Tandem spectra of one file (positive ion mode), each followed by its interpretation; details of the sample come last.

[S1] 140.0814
(98.071;1000) [C4H8N3+]
(140.081;820) [precursor]
(122.071;558) [C6H8N3+]
(99.055;294) [C4H7N2O+]
(58.029;189) [C2H4NO+]
(116.972;99)
(97.076;62) [C5H9N2+]
(112.087;57) [C5H10N3+]
(98.096;51)
(70.065;50) [C4H8N+]
(57.045;46) [C2H5N2+]
(56.050;45) [C3H6N+]
(95.060;44) [C5H7N2+]
(111.091;41)
Annotation: Composition C6H10N3O+; not identified further. Elutes at 601 s.

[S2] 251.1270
(251.127;1000) [precursor]
(139.039;491) [C7H7O3+]
(59.049;476) [C3H7O+]
(181.085;374) [C10H13O3+]
(141.054;317) [C7H9O3+]
(207.101;242) [C12H15O3+]
(209.116;221) [C12H17O3+]
(83.049;211) [C5H7O+]
(208.109;208) [C12H16O3+•]
(233.116;185) [C14H17O3+]
(205.086;165) [C12H13O3+]
(205.121;158) [C13H17O2+]
(111.080;148) [C7H11O+]
(139.075;117) [C8H11O2+]
Annotation: Composition C14H19O4+; not identified further. Elutes at 601 s.
Ranked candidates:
- 0.07 Phomapyrone G, COc1cc(C(C)=CC2(C)OC2C)oc(=O)c1C as [M+H]+
- 0.05 COc1cc(=O)oc(C(C)=CC2(C)OC2C)c1C as [M+H]+ (in silico)
- 0.05 COc1cc(C(C)(O)C=C(C)C(C)O)oc(=O)c1C as [M+H-H2O]+
- 0.83 none of these

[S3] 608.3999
(194.117;1000) [C11H16NO2+]
(453.306;746) [C23H41N4O5+]
(481.301;493) [C24H41N4O6+]
(157.097;432) [C7H13N2O2+]
(114.055;380) [C5H8NO2+]
(58.065;258) [C3H8N+]
(608.399;257) [precursor]
(100.112;161) [C6H14N+]
(368.254;154) [C19H34N3O4+]
(271.164;150) [C13H23N2O4+]
(340.222;148) [C17H30N3O4+]
(175.107;123) [C7H15N2O3+]
(212.128;122) [C11H18NO3+]
(86.060;111) [C4H8NO+]
Annotation: Ion C31H54N5O7+, likely [M+H]+ of C31H53N5O7; structure open. Likely class: Peptidomimetics. Elutes at 602 s.
Ranked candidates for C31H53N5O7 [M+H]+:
- 0.07 CCC(C)C1NC(=O)C2CCCN2C(=O)C(C(C)CC)OC(=O)CCNC(=O)C(C)N(C)C(=O)C(C(C)CC)N(C)C1=O
- 0.06 CCC(C)C1N=C(O)C2CCCN2C(=O)C(CC(C)C)OC(=O)CCN=C(O)C(C)N(C)C(=O)C(C(C)CC)N(C)C1=O
- 0.87 none of these

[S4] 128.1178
(111.091;1000) [C6H11N2+]
(70.065;294) [C4H8N+]
(128.118;207) [precursor]
(85.076;157) [C4H9N2+]
(59.060;108) [C2H7N2+]
(82.065;75) [C5H8N+]
(71.060;57) [C3H7N2+]
(86.060;47)
(100.087;42) [C4H10N3+]
(58.065;41) [C3H8N+]
(112.095;40)
(60.044;38)
(69.981;32)
(83.060;30)
Annotation: Composition C6H14N3+; not identified further. Elutes at 603 s.
Ranked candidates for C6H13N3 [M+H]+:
- 0.10 2-(2-methyl-4,5-dihydroimidazol-1-yl)ethanamine, CC1=NCCN1CCN
- 0.90 none of these

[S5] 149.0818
(149.082;1000) [precursor]
(67.029;942) [C3H3N2+]
(122.071;316) [C6H8N3+]
(107.060;257) [C6H7N2+]
(108.068;203) [C6H8N2+•]
(140.081;104)
(108.055;93) [C5H6N3+]
(109.076;85) [C6H9N2+]
(105.069;81)
(66.034;62) [C4H4N+]
(68.049;27)
(110.083;25)
(81.045;24)
(107.085;22)
Annotation: Composition C7H9N4+; not identified further. Elutes at 603 s.

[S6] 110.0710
(110.071;1000) [precursor]
(69.045;176) [C3H5N2+]
(70.065;102) [C4H8N+]
(68.049;82) [C4H6N+]
(83.060;53) [C4H7N2+]
(93.044;24) [C5H5N2+]
(94.065;18)
(87.004;13)
(82.065;13)
(56.050;13) [C3H6N+]
(81.044;13) [C4H5N2+]
(96.068;7)
(67.054;6)
(84.081;6)
Annotation: Composition C5H8N3+; not identified further. Elutes at 603 s.

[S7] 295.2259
(59.049;1000) [C3H7O+]
(109.064;923) [C7H9O+]
(137.059;833) [C8H9O2+]
(83.085;547) [C6H11+]
(167.142;448) [C11H19O+]
(277.215;398) [C18H29O2+]
(81.070;358) [C6H9+]
(69.070;348) [C5H9+]
(165.090;287) [C10H13O2+]
(93.070;247) [C7H9+]
(97.101;238) [C7H13+]
(87.044;220) [C4H7O2+]
(57.070;213) [C4H9+]
(55.018;206) [C3H3O+]
Annotation: Composition C18H31O3+; not identified further. Elutes at 604 s.

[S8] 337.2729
(337.272;1000) [precursor]
(81.070;444) [C6H9+]
(95.085;412) [C7H11+]
(67.054;284) [C5H7+]
(69.070;272) [C5H9+]
(109.101;236) [C8H13+]
(83.085;216) [C6H11+]
(231.954;180)
(97.101;144) [C7H13+]
(315.064;115)
(55.054;111) [C4H7+]
(93.070;110) [C7H9+]
(123.116;100) [C9H15+]
(57.034;96) [C3H5O+]
Annotation: Composition C21H37O3+; not identified further. May be an in-source fragment. Elutes at 604 s.

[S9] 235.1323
(235.132;1000) [precursor]
(175.111;173) [C12H15O+]
(159.116;165) [C12H15+]
(191.070;140) [C11H11O3+]
(157.101;138) [C12H13+]
(189.127;130) [C13H17O+]
(217.085;120)
(185.096;105) [C13H13O+]
(147.116;97) [C11H15+]
(203.106;92) [C13H15O2+]
(161.096;74) [C11H13O+]
(139.039;73) [C7H7O3+]
(119.085;71) [C9H11+]
(193.122;69) [C12H17O2+]
Annotation: Composition C14H19O3+; not identified further. Likely class: Pyrans. Elutes at 605 s.

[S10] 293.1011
(257.080;1000) [C15H13O4+]
(229.085;259) [C14H13O3+]
(275.091;213) [C15H15O5+]
(59.049;93)
(201.091;79) [C13H13O2+]
(239.068;75)
(101.060;68)
(137.059;66)
(258.084;65)
(231.101;50) [C14H15O3+]
(109.064;49)
(211.075;42) [C14H11O2+]
(243.065;40)
(215.070;36)
Annotation: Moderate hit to Altenuene, COc1cc(O)c2c(c1)C1=CC(O)C(O)CC1(C)OC2=O; C15H16O6 as [M+H]+. The formula is firmer than the structure. Belongs to Benzopyrans. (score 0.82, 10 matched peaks). Elutes at 606 s.

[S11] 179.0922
(137.082;1000) [C6H9N4+]
(119.049;327)
(179.092;305) [precursor]
(120.044;244) [C7H6NO+]
(95.060;212) [C5H7N2+]
(58.065;151) [C3H8N+]
(97.039;127) [C4H5N2O+]
(138.102;121)
(110.071;114) [C5H8N3+]
(88.021;105)
(136.087;101) [C7H10N3+]
(138.055;95)
(56.013;76) [C2H2NO+]
(138.066;75) [C6H8N3O+]
Annotation: Tentative composition C8H11N4O+. Elutes at 608 s.

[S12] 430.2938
(214.107;1000) [C10H16NO4+]
(412.283;799) [C26H38NO3+]
(170.117;292) [C9H16NO2+ from *c1c(O)c(C(C)CC)n(C)c1O]
(182.117;254) [C10H16NO2+]
(394.273;169) [C26H36NO2+]
(413.287;131)
(358.236;119) [C22H32NO3+ from *C1C=CC2CC(C)CC(C)C2C1C(=O)c1c(O)c(C(C)CC)n(C)c1O]
(340.226;105) [C22H30NO2+]
(161.132;105) [C12H17+]
(430.294;101) [precursor]
(196.096;76) [C10H14NO3+ from *C(=O)c1c(O)c(C(C)CC)n(C)c1O]
(163.148;66) [C12H19+]
(215.110;66)
(196.133;63) [C11H18NO2+]
Annotation: [M+H]+ of C26H39NO4; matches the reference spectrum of c1(C(C)CC)c(O)c(C(=O)C2C3C(C)CC(C)CC3C=CC2C2(C)OC2C)c(O)n1C. Elutes at 609 s.

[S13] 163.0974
(163.097;1000) [precursor]
(122.071;938) [C6H8N3+]
(82.052;567)
(123.079;563) [C6H9N3+•]
(81.045;514) [C4H5N2+]
(54.034;438) [C3H4N+]
(136.087;299) [C7H10N3+]
(140.081;259)
(95.060;101) [C5H7N2+]
(121.064;86)
(120.055;47) [C6H6N3+]
(121.076;34)
(98.071;31)
(97.076;31)
Annotation: Composition C8H11N4+; not identified further. Elutes at 610 s.

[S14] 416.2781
(398.268;1000) [C25H36NO3+]
(200.091;960) [C9H14NO4+]
(156.101;273) [C8H14NO2+]
(168.101;263) [C9H14NO2+]
(58.065;223)
(380.257;206) [C25H34NO2+]
(399.271;177)
(214.107;162) [C10H16NO4+]
(134.096;155)
(344.221;145) [C21H30NO3+]
(161.132;137) [C12H17+]
(326.211;128) [C21H28NO2+]
(119.085;118) [C9H11+]
(416.280;112) [precursor]
Annotation: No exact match. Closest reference: a known compound, CCC(C)c1c(O)c(C(=O)C2C3C(C)CC(C)CC3C=CC2C2(C)OC2C)c(O)n1C ([M+H]+ 430.2952), shifted by -14.0157 (-CH2). Ion C25H38NO4+, neutral C25H37NO4. Probably one CH2 fewer (demethylated form or lower homolog); the site is not known. The link is tentative. Elutes at 611 s.

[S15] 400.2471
(201.163;1000) [C15H21+]
(200.091;537) [C9H14NO4+]
(196.096;436) [C10H14NO3+]
(73.028;417) [C3H5O2+]
(145.100;379) [C11H13+]
(105.069;337) [C8H9+]
(214.106;313) [C10H16NO4+]
(168.101;275) [C9H14NO2+]
(382.230;267)
(107.085;252) [C8H11+]
(109.101;247) [C8H13+]
(170.117;224) [C9H16NO2+]
(382.274;222)
(156.102;210) [C8H14NO2+]
Annotation: Ion C24H34NO4+, likely [M+H]+ of C24H33NO4; structure open. Elutes at 611 s.
Ranked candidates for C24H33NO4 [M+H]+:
- 0.17 CC=CC=CC1C=CC2CC(C)CCC2C1(C)C(=O)C1C(=O)NC(C(C)O)C1=O
- 0.07 CC=CC=CC1C=CC2CC(C)CCC2C1(C)C(=O)C1=C(O)C(CO)N(C)C1=O (in silico)
- 0.76 none of these

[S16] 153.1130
(112.087;1000) [C5H10N3+]
(153.113;777) [precursor]
(112.018;655)
(111.020;429)
(110.071;422) [C5H8N3+]
(111.091;378) [C6H11N2+]
(136.087;348) [C7H10N3+]
(111.080;245)
(85.076;235) [C4H9N2+]
(89.002;221)
(70.065;196) [C4H8N+]
(95.060;196) [C5H7N2+]
(88.004;176)
(98.007;175)
Annotation: Composition C7H13N4+; not identified further. Elutes at 612 s.

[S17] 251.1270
(251.127;1000) [precursor]
(181.086;598) [C10H13O3+]
(59.049;589) [C3H7O+]
(139.039;459) [C7H7O3+]
(141.054;446) [C7H9O3+]
(209.116;285) [C12H17O3+]
(208.109;278) [C12H16O3+•]
(83.049;261) [C5H7O+]
(205.086;246) [C12H13O3+]
(207.101;245) [C12H15O3+]
(111.080;212) [C7H11O+]
(233.116;188) [C14H17O3+]
(145.101;161) [C11H13+]
(173.096;143) [C12H13O+]
Annotation: Composition C14H19O4+; not identified further. Elutes at 612 s.
Ranked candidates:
- 0.07 Phomapyrone G, COc1cc(C(C)=CC2(C)OC2C)oc(=O)c1C as [M+H]+
- 0.05 COc1cc(=O)oc(C(C)=CC2(C)OC2C)c1C as [M+H]+ (in silico)
- 0.05 COc1cc(C(C)(O)C=C(C)C(C)O)oc(=O)c1C as [M+H-H2O]+
- 0.83 none of these

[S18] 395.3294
(69.070;1000) [C5H9+]
(395.329;810) [precursor]
(182.117;589)
(269.189;334) [C19H25O+]
(83.085;300) [C6H11+]
(57.070;221) [C4H9+]
(177.127;211) [C12H17O+]
(213.163;172) [C16H21+]
(183.120;146)
(95.085;123) [C7H11+]
(225.163;114) [C17H21+]
(97.065;114) [C6H9O+]
(81.070;110) [C6H9+]
(143.085;109) [C11H11+]
Annotation: Composition C28H43O+; not identified further. Likely class: Steroids and steroid derivatives. Elutes at 613 s.

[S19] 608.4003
(194.117;1000) [C11H16NO2+]
(453.305;696) [C23H41N4O5+]
(157.097;402) [C7H13N2O2+]
(481.301;385) [C24H41N4O6+]
(114.055;339) [C5H8NO2+]
(58.065;229) [C3H8N+]
(608.400;196) [precursor]
(100.112;151) [C6H14N+]
(368.254;149) [C19H34N3O4+]
(175.107;135) [C7H15N2O3+]
(271.164;133) [C13H23N2O4+]
(212.128;129) [C11H18NO3+]
(86.060;125) [C4H8NO+]
(340.222;87) [C17H30N3O4+]
Annotation: Ion C31H54N5O7+, likely [M+H]+ of C31H53N5O7; structure open. Likely class: Peptidomimetics. Elutes at 613 s.
Ranked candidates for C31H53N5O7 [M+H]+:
- 0.07 CCC(C)C1NC(=O)C2CCCN2C(=O)C(C(C)CC)OC(=O)CCNC(=O)C(C)N(C)C(=O)C(C(C)CC)N(C)C1=O
- 0.06 CCC(C)C1N=C(O)C2CCCN2C(=O)C(CC(C)C)OC(=O)CCN=C(O)C(C)N(C)C(=O)C(C(C)CC)N(C)C1=O
- 0.87 none of these

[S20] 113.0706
(83.060;1000) [C4H7N2+]
(69.033;211) [C4H5O+]
(54.034;125) [C3H4N+]
(70.065;95) [C4H8N+]
(113.071;92) [precursor]
(96.081;87)
(95.060;43) [C5H7N2+]
(72.081;38)
(84.063;37)
(71.060;31)
(97.076;27)
(58.065;23)
(79.054;21)
Annotation: Ion C5H9N2O+, likely [M+H]+ of C5H8N2O; structure open. Elutes at 614 s.
Ranked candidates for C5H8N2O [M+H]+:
- 0.28 2H-pyrimidin-1-ylmethanol, OCN1C=CC=NC1
- 0.72 none of these

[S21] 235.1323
(235.132;1000) [precursor]
(191.070;234) [C11H11O3+]
(175.111;221) [C12H15O+]
(157.101;183) [C12H13+]
(159.116;170) [C12H15+]
(189.127;166) [C13H17O+]
(185.096;147) [C13H13O+]
(217.085;143)
(119.085;120) [C9H11+]
(147.116;109) [C11H15+]
(203.106;109) [C13H15O2+]
(139.039;95) [C7H7O3+]
(193.122;93) [C12H17O2+]
(161.095;90) [C11H13O+]
Annotation: Composition C14H19O3+; not identified further. Likely class: Pyrans. Elutes at 616 s.

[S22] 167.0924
(125.082;1000) [C5H9N4+]
(124.087;181) [C6H10N3+]
(167.092;103) [precursor]
(150.102;58)
(109.076;50) [C6H9N2+]
(83.060;38)
(59.061;32)
(126.102;25)
(126.086;23)
(111.091;21)
(84.081;20)
Annotation: Ion C7H11N4O+, likely [M+H]+ of C7H10N4O; structure open. Likely class: Organonitrogen compounds. Elutes at 616 s.
Ranked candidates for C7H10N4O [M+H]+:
- 0.06 CC(=O)Nc1nc(C)nc(C)n1 (in silico)
- 0.05 CC(=O)Nc1nnc(C)c(C)n1 (in silico)
- 0.04 N-[6-(methylamino)pyrimidin-4-yl]acetamide, CNc1cc(NC(C)=O)ncn1
- 0.85 none of these

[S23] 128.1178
(111.091;1000) [C6H11N2+]
(70.065;284) [C4H8N+]
(128.118;215) [precursor]
(85.076;153) [C4H9N2+]
(59.060;92) [C2H7N2+]
(112.095;45)
(86.060;43)
(84.081;39)
(58.065;39)
(82.065;38)
(83.060;34)
(60.044;32)
(71.060;27)
(100.087;22)
Annotation: Composition C6H14N3+; not identified further. Elutes at 617 s.
Ranked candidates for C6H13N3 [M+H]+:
- 0.10 2-(2-methyl-4,5-dihydroimidazol-1-yl)ethanamine, CC1=NCCN1CCN
- 0.90 none of these

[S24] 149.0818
(67.029;1000) [C3H3N2+]
(149.082;378) [precursor]
(108.068;121) [C6H8N2+•]
(122.071;113) [C6H8N3+]
(107.060;90) [C6H7N2+]
(109.076;42) [C6H9N2+]
(66.034;38)
(140.081;34)
(105.069;33)
(81.045;29)
(68.049;28)
(108.055;27)
(110.084;21)
Annotation: Composition C7H9N4+; not identified further. Elutes at 617 s.

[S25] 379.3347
(69.070;1000) [C5H9+]
(83.085;292) [C6H11+]
(57.070;229) [C4H9+]
(379.335;228) [precursor]
(132.080;203)
(159.116;188) [C12H15+]
(145.101;180) [C11H13+]
(81.070;144) [C6H9+]
(95.085;116) [C7H11+]
(253.194;109) [C19H25+]
(91.054;107) [C7H7+]
(125.132;102) [C9H17+]
(119.085;76) [C9H11+]
(157.101;74) [C12H13+]
Annotation: Composition C28H43+; not identified further. Likely class: Steroids and steroid derivatives. Elutes at 618 s.
Ranked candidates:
- 0.26 Ergosterol, CC(C)C(C)C=CC(C)C1CCC2C3=CC=C4CC(O)CCC4(C)C3CCC21C as [M+H-H2O]+
- 0.08 CC(C)C(C)C=CC(C)C1CCC2C3C(O)C=C4CC(O)CCC4(C)C3CCC12C as [M+H-2H2O]+
- 0.04 CC1=C(C=CC2=CCCC3(C)C2CCC3C(C)C=CC(C)C(C)C)CC(O)CC1 as [M+H-H2O]+
- 0.03 ergosta-7,22-diene-3beta,6beta-diol, CC(C)C(C)C=CC(C)C1CCC2C3=CC(O)C4CC(O)CCC4(C)C3CCC21C as [M+H-2H2O]+
- 0.59 none of these

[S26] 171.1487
(171.149;1000) [precursor]
(89.071;666) [C3H9N2O+]
(72.044;387) [C3H6NO+]
(100.112;123) [C6H14N+]
(83.085;91) [C6H11+]
(55.054;31) [C4H7+]
Annotation: Ion C9H19N2O+, likely [M+H]+ of C9H18N2O; structure open. Elutes at 618 s.
Ranked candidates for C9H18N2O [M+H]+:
- 0.28 3-Cyclohexyl-1,1-dimethylurea, CN(C)C(=O)NC1CCCCC1
- 0.72 none of these

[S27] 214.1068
(214.107;1000) [precursor]
(172.096;903) [C8H14NO3+]
(57.070;102) [C4H9+]
(196.096;70) [C10H14NO3+]
(85.065;64) [C5H9O+]
(86.096;63) [C5H12N+]
(88.075;62) [C4H10NO+]
(140.034;57) [C6H6NO3+]
(173.099;40)
(154.086;32)
(173.083;30)
(97.064;28)
(144.101;26)
(112.075;23)
Annotation: Composition C10H16NO4+; not identified further. Elutes at 618 s.

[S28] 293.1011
(257.080;1000) [C15H13O4+]
(275.090;296) [C15H15O5+]
(229.085;225) [C14H13O3+]
(59.049;96)
(239.069;64) [C15H11O3+]
(258.083;63)
(101.060;61)
(201.091;59) [C13H13O2+]
(231.101;54) [C14H15O3+]
(213.090;50) [C14H13O2+]
(211.075;48) [C14H11O2+]
(293.103;40) [precursor]
(197.059;38)
(137.059;36)
Annotation: [M+H]+ of C15H16O6. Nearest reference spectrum Altenuene, O1C(=O)c2c(O)cc(OC)cc2C2=CC(O)C(O)CC12C; the fit is partial, so an isomer is as likely. Class: Organoheterocyclic compounds / Benzopyrans. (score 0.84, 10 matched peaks). Elutes at 619 s.

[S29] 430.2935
(214.107;1000) [C10H16NO4+]
(412.283;788) [C26H38NO3+]
(170.117;305) [C9H16NO2+ from *c1c(O)c(C(C)CC)n(C)c1O]
(182.117;266) [C10H16NO2+]
(394.273;169) [C26H36NO2+]
(413.286;134)
(358.236;114) [C22H32NO3+ from *C1C=CC2CC(C)CC(C)C2C1C(=O)c1c(O)c(C(C)CC)n(C)c1O]
(340.226;108) [C22H30NO2+]
(430.294;106) [precursor]
(161.132;106) [C12H17+]
(196.096;75) [C10H14NO3+ from *C(=O)c1c(O)c(C(C)CC)n(C)c1O]
(316.226;73) [C20H30NO2+]
(196.133;64) [C11H18NO2+]
(163.148;62) [C12H19+]
Annotation: [M+H]+ of C26H39NO4; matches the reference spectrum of CCC(C)c1c(O)c(C(=O)C2C3C(C)CC(C)CC3C=CC2C2(C)OC2C)c(O)n1C. Elutes at 620 s.

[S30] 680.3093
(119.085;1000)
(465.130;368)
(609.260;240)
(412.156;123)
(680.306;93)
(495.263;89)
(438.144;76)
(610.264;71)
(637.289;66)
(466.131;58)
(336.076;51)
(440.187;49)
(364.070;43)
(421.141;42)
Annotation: No annotation. Elutes at 620 s.

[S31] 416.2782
(151.075;1000) [C9H11O2+]
(200.091;914) [C9H14NO4+]
(398.268;904) [C25H36NO3+]
(156.101;294) [C8H14NO2+]
(150.067;280) [C9H10O2+•]
(191.106;280) [C12H15O2+]
(168.101;246) [C9H14NO2+]
(58.065;231) [C3H8N+]
(380.257;188) [C25H34NO2+]
(214.107;164) [C10H16NO4+]
(134.096;150) [C9H12N+]
(399.271;145)
(344.221;143) [C21H30NO3+]
(326.211;132) [C21H28NO2+]
Annotation: Ion C25H38NO4+, likely [M+H]+ of C25H37NO4; structure open. Elutes at 622 s.
Ranked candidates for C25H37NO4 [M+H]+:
- 0.36 CC1CC(C)C2C(C=CC(C3(C)OC3C)C2C(=O)C2=C(O)C(C(C)C)N(C)C2=O)C1
- 0.64 none of these

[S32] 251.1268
(251.127;1000) [precursor]
(139.039;468) [C7H7O3+]
(59.049;445) [C3H7O+]
(181.086;428) [C10H13O3+]
(209.116;316) [C12H17O3+]
(141.054;300) [C7H9O3+]
(207.101;244) [C12H15O3+]
(208.109;241) [C12H16O3+•]
(83.049;200) [C5H7O+]
(111.080;188) [C7H11O+]
(205.086;166) [C12H13O3+]
(233.117;150) [C14H17O3+]
(205.122;134) [C13H17O2+]
(145.101;121) [C11H13+]
Annotation: Composition C14H19O4+; not identified further. Elutes at 623 s.
Ranked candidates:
- 0.07 Phomapyrone G, COc1cc(C(C)=CC2(C)OC2C)oc(=O)c1C as [M+H]+
- 0.05 COc1cc(=O)oc(C(C)=CC2(C)OC2C)c1C as [M+H]+ (in silico)
- 0.05 COc1cc(C(C)(O)C=C(C)C(C)O)oc(=O)c1C as [M+H-H2O]+
- 0.83 none of these

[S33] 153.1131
(112.087;1000) [C5H10N3+]
(153.113;851) [precursor]
(112.018;658)
(111.091;413) [C6H11N2+]
(110.071;393) [C5H8N3+]
(136.086;383) [C7H10N3+]
(111.020;363)
(111.079;271)
(95.060;261) [C5H7N2+]
(70.065;229) [C4H8N+]
(89.002;209)
(85.076;181) [C4H9N2+]
(98.007;156)
(71.060;146) [C3H7N2+]
Annotation: Composition C7H13N4+; not identified further. Elutes at 623 s.

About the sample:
Source: Alternaria
Instrument: Q Exactive
Sample: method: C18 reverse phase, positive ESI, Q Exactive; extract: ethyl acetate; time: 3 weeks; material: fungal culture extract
Title: Chemical and Genetic Fungal Diversity
Tags: LCMS, ALTERNARIA
